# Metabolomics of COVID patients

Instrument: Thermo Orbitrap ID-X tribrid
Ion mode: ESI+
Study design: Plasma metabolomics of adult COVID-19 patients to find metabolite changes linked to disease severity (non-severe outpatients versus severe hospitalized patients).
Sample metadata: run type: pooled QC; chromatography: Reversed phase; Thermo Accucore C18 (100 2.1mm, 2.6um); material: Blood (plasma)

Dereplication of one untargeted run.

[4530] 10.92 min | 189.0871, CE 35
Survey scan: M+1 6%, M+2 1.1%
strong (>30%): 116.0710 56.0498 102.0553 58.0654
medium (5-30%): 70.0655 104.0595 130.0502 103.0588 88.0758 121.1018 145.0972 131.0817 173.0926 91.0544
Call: Composition C7H13N2O4+; not identified further. Class: Carboxylic acids and derivatives.
Fragment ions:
145.0972 C6H13N2O2+ (CO2 lost)
131.0817 C5H11N2O2+ (C2H2O2 lost)
130.0502 C5H8NO3+ (C2H5NO lost)
116.0710 C5H10NO2+ (C2H3NO2 lost)
102.0553 C4H8NO2+ (C3H5NO2 lost)
88.0758 C4H10NO+
70.0655 C4H8N+
58.0654 C3H8N+
56.0498 C3H6N+

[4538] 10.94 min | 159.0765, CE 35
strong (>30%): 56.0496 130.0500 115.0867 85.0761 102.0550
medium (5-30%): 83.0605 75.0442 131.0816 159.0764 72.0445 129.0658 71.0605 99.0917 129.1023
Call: Composition C6H11N2O3+; not identified further.
Fragment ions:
159.0764 precursor
131.0816 C5H11N2O2+ (CO lost)
130.0500 C5H8NO3+ (CH3N lost)
129.0658 C5H9N2O2+ (CH2O lost)
115.0867 C5H11N2O+ (CO2 lost)
102.0550 C4H8NO2+ (C2H3NO lost)
85.0761 C4H9N2+ (C2H2O3 lost)
83.0605 C4H7N2+ (C2H4O3 lost)
75.0442 C3H7O2+ (C3H4N2O lost)
72.0445 C3H6NO+ (C3H5NO2 lost)
71.0605 C3H7N2+ (C3H4O3 lost)
56.0496 C3H6N+

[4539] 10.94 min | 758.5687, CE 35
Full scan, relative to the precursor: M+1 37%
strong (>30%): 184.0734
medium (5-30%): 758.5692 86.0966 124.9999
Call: [M+H]+ of PC 34:2, C42H80NO8P (rule-based lipid annotation).
Fragment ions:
758.5692 precursor
184.0734 C5H15NO4P+
124.9999 C2H6O4P+
86.0966 C5H12N+

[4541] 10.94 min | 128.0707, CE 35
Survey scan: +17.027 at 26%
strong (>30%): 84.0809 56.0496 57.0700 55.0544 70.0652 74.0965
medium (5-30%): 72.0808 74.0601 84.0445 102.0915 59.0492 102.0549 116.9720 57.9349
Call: Composition C6H10NO2+; not identified further.
Fragment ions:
102.0549 C4H8NO2+ (C2H2 lost)
84.0809 C5H10N+ (CO2 lost)
84.0445 C4H6NO+ (C2H4O lost)
74.0601 C3H8NO+ (C3H2O lost)
72.0808 C4H10N+ (C2O2 lost)
70.0652 C4H8N+ (C2H2O2 lost)
59.0492 C3H7O+ (C3H3NO lost)
57.0700 C4H9+ (C2HNO2 lost)
56.0496 C3H6N+ (C3H4O2 lost)
55.0544 C4H7+ (C2H3NO2 lost)

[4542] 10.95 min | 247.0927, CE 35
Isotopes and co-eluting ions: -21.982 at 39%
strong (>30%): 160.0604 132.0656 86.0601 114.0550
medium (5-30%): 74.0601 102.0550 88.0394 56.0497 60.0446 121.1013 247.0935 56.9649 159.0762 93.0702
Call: Composition C9H15N2O6+; not identified further. Class: Carboxylic acids and derivatives.
Fragment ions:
247.0935 precursor
160.0604 C6H10NO4+ (C3H5NO2 lost)
159.0762 C6H11N2O3+ (C3H4O3 lost)
132.0656 C5H10NO3+
114.0550 C5H8NO2+
102.0550 C4H8NO2+
93.0702 C7H9+
88.0394 C3H6NO2+
86.0601 C4H8NO+
74.0601 C3H8NO+
60.0446 C2H6NO+
56.0497 C3H6N+
Structure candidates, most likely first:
O=C(O)CN(CO)CCN(CC(=O)O)CC(=O)O as [M+H-H2O]+, p=0.17
C=[N+](CCN(CC(=O)O)CC(=O)O)CC(=O)O as [M]+, p=0.06
something else, p=0.77

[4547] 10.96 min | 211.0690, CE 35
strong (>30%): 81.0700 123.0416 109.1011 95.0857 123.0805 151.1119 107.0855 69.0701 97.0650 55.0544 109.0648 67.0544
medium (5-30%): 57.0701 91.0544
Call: Composition C7H12N2NaO4+; not identified further. Another ion of the same compound would help confirm this.
Fragment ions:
123.0416 C5H8NaO2+ (C2H4N2O2 lost)
109.0648 C7H9O+
97.0650 C6H9O+
95.0857 C7H11+
91.0544 C7H7+
81.0700 C6H9+
69.0701 C5H9+
67.0544 C5H7+
57.0701 C4H9+
55.0544 C4H7+

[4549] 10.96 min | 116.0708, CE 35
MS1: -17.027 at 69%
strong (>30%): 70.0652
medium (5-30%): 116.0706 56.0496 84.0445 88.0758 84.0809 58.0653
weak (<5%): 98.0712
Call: Composition C5H10NO2+; not identified further. Class: Carboxylic acids and derivatives.
Fragment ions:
116.0706 precursor
88.0758 C4H10NO+ (CO lost)
84.0445 C4H6NO+ (CH4O lost)
70.0652 C4H8N+ (CH2O2 lost)
58.0653 C3H8N+ (C2H2O2 lost)
56.0496 C3H6N+ (C2H4O2 lost)

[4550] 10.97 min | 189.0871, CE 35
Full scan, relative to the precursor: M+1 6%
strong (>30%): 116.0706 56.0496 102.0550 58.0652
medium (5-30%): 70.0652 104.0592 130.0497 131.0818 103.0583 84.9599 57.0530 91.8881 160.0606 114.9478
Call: Composition C7H13N2O4+; not identified further. Class: Carboxylic acids and derivatives.
Fragment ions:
160.0606 C6H10NO4+ (CH3N lost)
131.0818 C5H11N2O2+ (C2H2O2 lost)
130.0497 C5H8NO3+ (C2H5NO lost)
116.0706 C5H10NO2+ (C2H3NO2 lost)
102.0550 C4H8NO2+ (C3H5NO2 lost)
70.0652 C4H8N+
58.0652 C3H8N+
56.0496 C3H6N+

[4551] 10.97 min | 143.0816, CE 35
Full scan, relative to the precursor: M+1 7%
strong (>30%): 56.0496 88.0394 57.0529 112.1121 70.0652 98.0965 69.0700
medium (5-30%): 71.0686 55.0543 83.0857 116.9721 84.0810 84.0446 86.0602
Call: Composition C6H11N2O2+; not identified further.
Fragment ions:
88.0394 C3H6NO2+ (C3H5N lost)
86.0602 C4H8NO+ (C2H3NO lost)
84.0810 C5H10N+ (CHNO2 lost)
84.0446 C4H6NO+ (C2H5NO lost)
70.0652 C4H8N+ (C2H3NO2 lost)
69.0700 C5H9+ (CH2N2O2 lost)
56.0496 C3H6N+ (C3H5NO2 lost)
55.0543 C4H7+ (C2H4N2O2 lost)

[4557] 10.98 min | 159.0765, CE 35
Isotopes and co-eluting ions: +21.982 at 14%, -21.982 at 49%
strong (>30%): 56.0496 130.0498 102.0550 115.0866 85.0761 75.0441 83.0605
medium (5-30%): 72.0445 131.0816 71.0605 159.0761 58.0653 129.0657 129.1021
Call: Composition C6H11N2O3+; not identified further.
Fragment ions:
159.0761 precursor
131.0816 C5H11N2O2+ (CO lost)
130.0498 C5H8NO3+ (CH3N lost)
129.0657 C5H9N2O2+ (CH2O lost)
115.0866 C5H11N2O+ (CO2 lost)
102.0550 C4H8NO2+ (C2H3NO lost)
85.0761 C4H9N2+ (C2H2O3 lost)
83.0605 C4H7N2+ (C2H4O3 lost)
75.0441 C3H7O2+ (C3H4N2O lost)
72.0445 C3H6NO+ (C3H5NO2 lost)
71.0605 C3H7N2+ (C3H4O3 lost)
58.0653 C3H8N+
56.0496 C3H6N+

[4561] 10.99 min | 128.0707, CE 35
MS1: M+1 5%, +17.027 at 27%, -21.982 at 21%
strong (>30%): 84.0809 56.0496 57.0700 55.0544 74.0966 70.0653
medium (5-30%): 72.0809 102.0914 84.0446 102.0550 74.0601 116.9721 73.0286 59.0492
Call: Composition C6H10NO2+; not identified further.
Fragment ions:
102.0550 C4H8NO2+ (C2H2 lost)
84.0809 C5H10N+ (CO2 lost)
84.0446 C4H6NO+ (C2H4O lost)
74.0601 C3H8NO+ (C3H2O lost)
73.0286 C3H5O2+ (C3H5N lost)
72.0809 C4H10N+ (C2O2 lost)
70.0653 C4H8N+ (C2H2O2 lost)
59.0492 C3H7O+ (C3H3NO lost)
57.0700 C4H9+ (C2HNO2 lost)
56.0496 C3H6N+ (C3H4O2 lost)
55.0544 C4H7+ (C2H3NO2 lost)

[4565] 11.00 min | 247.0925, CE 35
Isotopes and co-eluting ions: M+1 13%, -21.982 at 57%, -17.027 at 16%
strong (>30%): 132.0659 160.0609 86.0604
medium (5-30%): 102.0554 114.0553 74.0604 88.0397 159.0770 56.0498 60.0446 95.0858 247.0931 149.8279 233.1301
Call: Composition C9H15N2O6+; not identified further. Class: Carboxylic acids and derivatives.
Fragment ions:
247.0931 precursor
160.0609 C6H10NO4+ (C3H5NO2 lost)
159.0770 C6H11N2O3+ (C3H4O3 lost)
132.0659 C5H10NO3+
114.0553 C5H8NO2+
102.0554 C4H8NO2+
95.0858 C7H11+
88.0397 C3H6NO2+
86.0604 C4H8NO+
74.0604 C3H8NO+
60.0446 C2H6NO+
56.0498 C3H6N+
Structure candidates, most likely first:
O=C(O)CN(CO)CCN(CC(=O)O)CC(=O)O as [M+H-H2O]+, p=0.17
C=[N+](CCN(CC(=O)O)CC(=O)O)CC(=O)O as [M]+, p=0.06
something else, p=0.77

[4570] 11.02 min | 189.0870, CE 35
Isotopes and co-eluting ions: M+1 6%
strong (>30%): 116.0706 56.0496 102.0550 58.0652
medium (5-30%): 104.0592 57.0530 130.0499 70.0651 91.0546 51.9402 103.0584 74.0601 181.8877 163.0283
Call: Composition C7H13N2O4+; not identified further.
Fragment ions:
130.0499 C5H8NO3+ (C2H5NO lost)
116.0706 C5H10NO2+ (C2H3NO2 lost)
102.0550 C4H8NO2+ (C3H5NO2 lost)
74.0601 C3H8NO+
70.0651 C4H8N+
58.0652 C3H8N+
56.0496 C3H6N+

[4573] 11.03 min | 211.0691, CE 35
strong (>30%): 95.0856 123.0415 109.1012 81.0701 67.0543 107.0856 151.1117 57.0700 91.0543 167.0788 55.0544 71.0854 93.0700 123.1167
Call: Composition C7H12N2NaO4+; not identified further. Another ion of the same compound would help confirm this.
Fragment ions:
167.0788 C6H12N2NaO2+ (CO2 lost)
123.0415 C5H8NaO2+ (C2H4N2O2 lost)
95.0856 C7H11+
93.0700 C7H9+
91.0543 C7H7+
81.0701 C6H9+
71.0854 C5H11+
67.0543 C5H7+
57.0700 C4H9+
55.0544 C4H7+

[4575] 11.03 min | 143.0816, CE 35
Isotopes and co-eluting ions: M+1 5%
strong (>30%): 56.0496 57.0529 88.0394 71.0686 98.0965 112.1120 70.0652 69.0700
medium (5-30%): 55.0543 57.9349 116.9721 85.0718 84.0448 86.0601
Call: Composition C6H11N2O2+; not identified further.
Fragment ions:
88.0394 C3H6NO2+ (C3H5N lost)
86.0601 C4H8NO+ (C2H3NO lost)
84.0448 C4H6NO+ (C2H5NO lost)
70.0652 C4H8N+ (C2H3NO2 lost)
69.0700 C5H9+ (CH2N2O2 lost)
56.0496 C3H6N+ (C3H5NO2 lost)
55.0543 C4H7+ (C2H4N2O2 lost)

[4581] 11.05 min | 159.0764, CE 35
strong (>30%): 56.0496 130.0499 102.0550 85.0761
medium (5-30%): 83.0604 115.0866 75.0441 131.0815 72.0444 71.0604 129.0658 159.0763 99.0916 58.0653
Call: Composition C6H11N2O3+; not identified further.
Fragment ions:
159.0763 precursor
131.0815 C5H11N2O2+ (CO lost)
130.0499 C5H8NO3+ (CH3N lost)
129.0658 C5H9N2O2+ (CH2O lost)
115.0866 C5H11N2O+ (CO2 lost)
102.0550 C4H8NO2+ (C2H3NO lost)
85.0761 C4H9N2+ (C2H2O3 lost)
83.0604 C4H7N2+ (C2H4O3 lost)
75.0441 C3H7O2+ (C3H4N2O lost)
72.0444 C3H6NO+ (C3H5NO2 lost)
71.0604 C3H7N2+ (C3H4O3 lost)
58.0653 C3H8N+
56.0496 C3H6N+

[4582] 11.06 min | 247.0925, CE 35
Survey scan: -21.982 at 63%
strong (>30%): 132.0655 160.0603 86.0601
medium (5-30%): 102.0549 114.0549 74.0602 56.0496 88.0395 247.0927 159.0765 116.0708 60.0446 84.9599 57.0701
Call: Composition C9H15N2O6+; not identified further. Class: Carboxylic acids and derivatives.
Fragment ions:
247.0927 precursor
160.0603 C6H10NO4+ (C3H5NO2 lost)
159.0765 C6H11N2O3+ (C3H4O3 lost)
132.0655 C5H10NO3+
116.0708 C5H10NO2+
114.0549 C5H8NO2+
102.0549 C4H8NO2+
88.0395 C3H6NO2+
86.0601 C4H8NO+
74.0602 C3H8NO+
60.0446 C2H6NO+
57.0701 C4H9+
56.0496 C3H6N+
Structure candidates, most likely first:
O=C(O)CN(CO)CCN(CC(=O)O)CC(=O)O as [M+H-H2O]+, p=0.17
C=[N+](CCN(CC(=O)O)CC(=O)O)CC(=O)O as [M]+, p=0.06
something else, p=0.77

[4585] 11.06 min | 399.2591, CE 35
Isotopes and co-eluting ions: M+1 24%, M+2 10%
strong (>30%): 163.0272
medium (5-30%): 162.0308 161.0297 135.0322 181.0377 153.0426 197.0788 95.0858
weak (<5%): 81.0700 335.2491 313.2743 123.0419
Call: Unassigned.

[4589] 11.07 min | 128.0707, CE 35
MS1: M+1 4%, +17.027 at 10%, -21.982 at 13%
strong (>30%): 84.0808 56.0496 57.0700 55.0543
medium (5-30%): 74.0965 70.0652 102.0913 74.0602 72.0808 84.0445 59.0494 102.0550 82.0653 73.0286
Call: Composition C6H10NO2+; not identified further.
Fragment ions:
102.0550 C4H8NO2+ (C2H2 lost)
84.0808 C5H10N+ (CO2 lost)
84.0445 C4H6NO+ (C2H4O lost)
82.0653 C5H8N+ (CH2O2 lost)
74.0602 C3H8NO+ (C3H2O lost)
73.0286 C3H5O2+ (C3H5N lost)
72.0808 C4H10N+ (C2O2 lost)
70.0652 C4H8N+ (C2H2O2 lost)
59.0494 C3H7O+ (C3H3NO lost)
57.0700 C4H9+ (C2HNO2 lost)
56.0496 C3H6N+ (C3H4O2 lost)
55.0543 C4H7+ (C2H3NO2 lost)

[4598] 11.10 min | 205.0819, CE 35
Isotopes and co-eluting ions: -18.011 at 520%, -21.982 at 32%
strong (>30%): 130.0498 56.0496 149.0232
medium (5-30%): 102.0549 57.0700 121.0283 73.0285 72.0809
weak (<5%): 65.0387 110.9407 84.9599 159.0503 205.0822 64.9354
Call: C7H13N2O5+; most likely C7H12N2O5 as [M+H]+. No structure assigned. Class: Carboxylic acids and derivatives.
Fragment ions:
205.0822 precursor
130.0498 C5H8NO3+ (C2H5NO2 lost)
102.0549 C4H8NO2+
73.0285 C3H5O2+
72.0809 C4H10N+
65.0387 C5H5+
57.0700 C4H9+
56.0496 C3H6N+
Structure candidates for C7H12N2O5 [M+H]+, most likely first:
O=CN(CCNCC(=O)O)CC(=O)O (in silico), p=0.18
glycyl-glutamate, NCC(=O)NC(CCC(=O)O)C(=O)O, p=0.04
something else, p=0.78

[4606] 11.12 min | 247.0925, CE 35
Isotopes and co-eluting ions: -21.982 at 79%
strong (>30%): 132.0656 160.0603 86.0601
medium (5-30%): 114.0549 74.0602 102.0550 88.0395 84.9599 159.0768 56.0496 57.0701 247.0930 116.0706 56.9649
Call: Composition C9H15N2O6+; not identified further. Class: Carboxylic acids and derivatives.
Fragment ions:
247.0930 precursor
160.0603 C6H10NO4+ (C3H5NO2 lost)
159.0768 C6H11N2O3+ (C3H4O3 lost)
132.0656 C5H10NO3+
116.0706 C5H10NO2+
114.0549 C5H8NO2+
102.0550 C4H8NO2+
88.0395 C3H6NO2+
86.0601 C4H8NO+
74.0602 C3H8NO+
57.0701 C4H9+
56.0496 C3H6N+
Structure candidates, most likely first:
O=C(O)CN(CO)CCN(CC(=O)O)CC(=O)O as [M+H-H2O]+, p=0.17
C=[N+](CCN(CC(=O)O)CC(=O)O)CC(=O)O as [M]+, p=0.06
something else, p=0.77

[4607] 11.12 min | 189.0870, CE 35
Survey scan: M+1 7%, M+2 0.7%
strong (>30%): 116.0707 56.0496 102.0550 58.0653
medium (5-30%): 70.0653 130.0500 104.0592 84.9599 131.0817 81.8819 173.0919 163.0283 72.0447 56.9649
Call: Composition C7H13N2O4+; not identified further.
Fragment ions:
131.0817 C5H11N2O2+ (C2H2O2 lost)
130.0500 C5H8NO3+ (C2H5NO lost)
116.0707 C5H10NO2+ (C2H3NO2 lost)
102.0550 C4H8NO2+ (C3H5NO2 lost)
72.0447 C3H6NO+
70.0653 C4H8N+
58.0653 C3H8N+
56.0496 C3H6N+

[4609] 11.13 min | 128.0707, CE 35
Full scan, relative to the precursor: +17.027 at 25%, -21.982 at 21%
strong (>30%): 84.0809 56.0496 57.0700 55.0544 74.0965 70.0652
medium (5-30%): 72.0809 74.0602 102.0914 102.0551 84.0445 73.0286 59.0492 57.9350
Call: Composition C6H10NO2+; not identified further.
Fragment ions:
102.0551 C4H8NO2+ (C2H2 lost)
84.0809 C5H10N+ (CO2 lost)
84.0445 C4H6NO+ (C2H4O lost)
74.0602 C3H8NO+ (C3H2O lost)
73.0286 C3H5O2+ (C3H5N lost)
72.0809 C4H10N+ (C2O2 lost)
70.0652 C4H8N+ (C2H2O2 lost)
59.0492 C3H7O+ (C3H3NO lost)
57.0700 C4H9+ (C2HNO2 lost)
56.0496 C3H6N+ (C3H4O2 lost)
55.0544 C4H7+ (C2H3NO2 lost)

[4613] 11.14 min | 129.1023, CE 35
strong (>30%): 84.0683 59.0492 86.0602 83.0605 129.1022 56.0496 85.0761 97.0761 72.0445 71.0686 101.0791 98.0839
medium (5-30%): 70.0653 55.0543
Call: Composition C6H13N2O+; not identified further.
Fragment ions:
129.1022 precursor
97.0761 C5H9N2+ (CH4O lost)
86.0602 C4H8NO+ (C2H5N lost)
85.0761 C4H9N2+ (C2H4O lost)
83.0605 C4H7N2+ (C2H6O lost)
72.0445 C3H6NO+ (C3H7N lost)
70.0653 C4H8N+ (C2H5NO lost)
59.0492 C3H7O+ (C3H6N2 lost)
56.0496 C3H6N+ (C3H7NO lost)
55.0543 C4H7+ (C2H6N2O lost)
Structure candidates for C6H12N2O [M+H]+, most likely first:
1-(methoxymethyl)-3-methyl-2H-imidazole, COCN1C=CN(C)C1, p=0.13
3-oxa-1,5-diazabicyclo[3.2.2]nonane, C1CN2CCN1COC2, p=0.06
something else, p=0.81

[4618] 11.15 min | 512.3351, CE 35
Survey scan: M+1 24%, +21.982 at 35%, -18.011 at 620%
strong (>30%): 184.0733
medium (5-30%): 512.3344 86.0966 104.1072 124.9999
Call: Composition C24H51NO8P+; not identified further. Class: Glycerophospholipids.
Fragment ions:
512.3344 precursor
184.0733 C5H15NO4P+
124.9999 C2H6O4P+
104.1072 C5H14NO+
86.0966 C5H12N+

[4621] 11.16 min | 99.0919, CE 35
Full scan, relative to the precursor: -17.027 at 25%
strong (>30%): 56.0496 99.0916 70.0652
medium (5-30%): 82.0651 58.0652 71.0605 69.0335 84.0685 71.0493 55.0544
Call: Composition C5H11N2+; not identified further.
Fragment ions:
99.0916 precursor
82.0651 C5H8N+ (NH3 lost)
71.0605 C3H7N2+ (C2H4 lost)
70.0652 C4H8N+ (CH3N lost)
58.0652 C3H8N+ (C2H3N lost)
56.0496 C3H6N+ (C2H5N lost)
55.0544 C4H7+ (CH4N2 lost)

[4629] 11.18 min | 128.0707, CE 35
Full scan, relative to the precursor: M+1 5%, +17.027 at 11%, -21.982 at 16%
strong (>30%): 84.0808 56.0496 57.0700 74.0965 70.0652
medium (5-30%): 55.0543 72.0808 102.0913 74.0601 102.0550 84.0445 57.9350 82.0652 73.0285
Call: Composition C6H10NO2+; not identified further.
Fragment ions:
102.0550 C4H8NO2+ (C2H2 lost)
84.0808 C5H10N+ (CO2 lost)
84.0445 C4H6NO+ (C2H4O lost)
82.0652 C5H8N+ (CH2O2 lost)
74.0601 C3H8NO+ (C3H2O lost)
73.0285 C3H5O2+ (C3H5N lost)
72.0808 C4H10N+ (C2O2 lost)
70.0652 C4H8N+ (C2H2O2 lost)
57.0700 C4H9+ (C2HNO2 lost)
56.0496 C3H6N+ (C3H4O2 lost)
55.0543 C4H7+ (C2H3NO2 lost)

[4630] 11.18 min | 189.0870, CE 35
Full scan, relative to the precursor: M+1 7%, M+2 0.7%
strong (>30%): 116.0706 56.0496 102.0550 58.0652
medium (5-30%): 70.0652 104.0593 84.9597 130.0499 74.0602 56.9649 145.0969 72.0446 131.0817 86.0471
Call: Composition C7H13N2O4+; not identified further.
Fragment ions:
145.0969 C6H13N2O2+ (CO2 lost)
131.0817 C5H11N2O2+ (C2H2O2 lost)
130.0499 C5H8NO3+ (C2H5NO lost)
116.0706 C5H10NO2+ (C2H3NO2 lost)
102.0550 C4H8NO2+ (C3H5NO2 lost)
74.0602 C3H8NO+
72.0446 C3H6NO+
70.0652 C4H8N+
58.0652 C3H8N+
56.0496 C3H6N+

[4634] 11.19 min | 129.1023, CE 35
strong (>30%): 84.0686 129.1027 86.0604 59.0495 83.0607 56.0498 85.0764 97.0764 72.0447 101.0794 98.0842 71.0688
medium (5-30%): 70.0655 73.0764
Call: Composition C6H13N2O+; not identified further.
Fragment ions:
129.1027 precursor
97.0764 C5H9N2+ (CH4O lost)
86.0604 C4H8NO+ (C2H5N lost)
85.0764 C4H9N2+ (C2H4O lost)
83.0607 C4H7N2+ (C2H6O lost)
73.0764 C3H9N2+ (C3H4O lost)
72.0447 C3H6NO+ (C3H7N lost)
70.0655 C4H8N+ (C2H5NO lost)
59.0495 C3H7O+ (C3H6N2 lost)
56.0498 C3H6N+ (C3H7NO lost)
Structure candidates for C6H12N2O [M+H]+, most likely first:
1-(methoxymethyl)-3-methyl-2H-imidazole, COCN1C=CN(C)C1, p=0.13
3-oxa-1,5-diazabicyclo[3.2.2]nonane, C1CN2CCN1COC2, p=0.06
something else, p=0.81

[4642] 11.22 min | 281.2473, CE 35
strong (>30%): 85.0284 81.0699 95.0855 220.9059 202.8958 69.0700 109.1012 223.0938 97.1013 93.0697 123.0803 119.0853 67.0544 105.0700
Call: Composition C18H33O2+; not identified further.
Fragment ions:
123.0803 C8H11O+
119.0853 C9H11+
109.1012 C8H13+
105.0700 C8H9+
97.1013 C7H13+
95.0855 C7H11+
93.0697 C7H9+
85.0284 C4H5O2+
81.0699 C6H9+
69.0700 C5H9+
67.0544 C5H7+

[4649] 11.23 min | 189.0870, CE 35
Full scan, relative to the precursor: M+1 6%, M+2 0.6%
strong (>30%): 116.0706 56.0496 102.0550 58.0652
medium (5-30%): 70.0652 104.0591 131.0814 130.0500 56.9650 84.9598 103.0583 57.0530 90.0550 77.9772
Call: Composition C7H13N2O4+; not identified further. Class: Carboxylic acids and derivatives.
Fragment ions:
131.0814 C5H11N2O2+ (C2H2O2 lost)
130.0500 C5H8NO3+ (C2H5NO lost)
116.0706 C5H10NO2+ (C2H3NO2 lost)
102.0550 C4H8NO2+ (C3H5NO2 lost)
90.0550 C3H8NO2+ (C4H5NO2 lost)
70.0652 C4H8N+
58.0652 C3H8N+
56.0496 C3H6N+

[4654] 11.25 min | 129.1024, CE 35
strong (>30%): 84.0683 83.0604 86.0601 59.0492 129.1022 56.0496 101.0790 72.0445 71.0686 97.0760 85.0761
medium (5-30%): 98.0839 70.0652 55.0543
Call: Composition C6H13N2O+; not identified further.
Fragment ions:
129.1022 precursor
97.0760 C5H9N2+ (CH4O lost)
86.0601 C4H8NO+ (C2H5N lost)
85.0761 C4H9N2+ (C2H4O lost)
83.0604 C4H7N2+ (C2H6O lost)
72.0445 C3H6NO+ (C3H7N lost)
70.0652 C4H8N+ (C2H5NO lost)
59.0492 C3H7O+ (C3H6N2 lost)
56.0496 C3H6N+ (C3H7NO lost)
55.0543 C4H7+ (C2H6N2O lost)
Structure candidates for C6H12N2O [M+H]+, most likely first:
1-(methoxymethyl)-3-methyl-2H-imidazole, COCN1C=CN(C)C1, p=0.13
3-oxa-1,5-diazabicyclo[3.2.2]nonane, C1CN2CCN1COC2, p=0.06
something else, p=0.81

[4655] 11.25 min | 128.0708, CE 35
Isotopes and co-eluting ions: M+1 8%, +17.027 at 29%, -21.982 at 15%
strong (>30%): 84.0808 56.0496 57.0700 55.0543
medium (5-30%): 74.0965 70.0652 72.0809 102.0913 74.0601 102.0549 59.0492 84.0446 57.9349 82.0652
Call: Composition C6H10NO2+; not identified further.
Fragment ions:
102.0549 C4H8NO2+ (C2H2 lost)
84.0808 C5H10N+ (CO2 lost)
84.0446 C4H6NO+ (C2H4O lost)
82.0652 C5H8N+ (CH2O2 lost)
74.0601 C3H8NO+ (C3H2O lost)
72.0809 C4H10N+ (C2O2 lost)
70.0652 C4H8N+ (C2H2O2 lost)
59.0492 C3H7O+ (C3H3NO lost)
57.0700 C4H9+ (C2HNO2 lost)
56.0496 C3H6N+ (C3H4O2 lost)
55.0543 C4H7+ (C2H3NO2 lost)
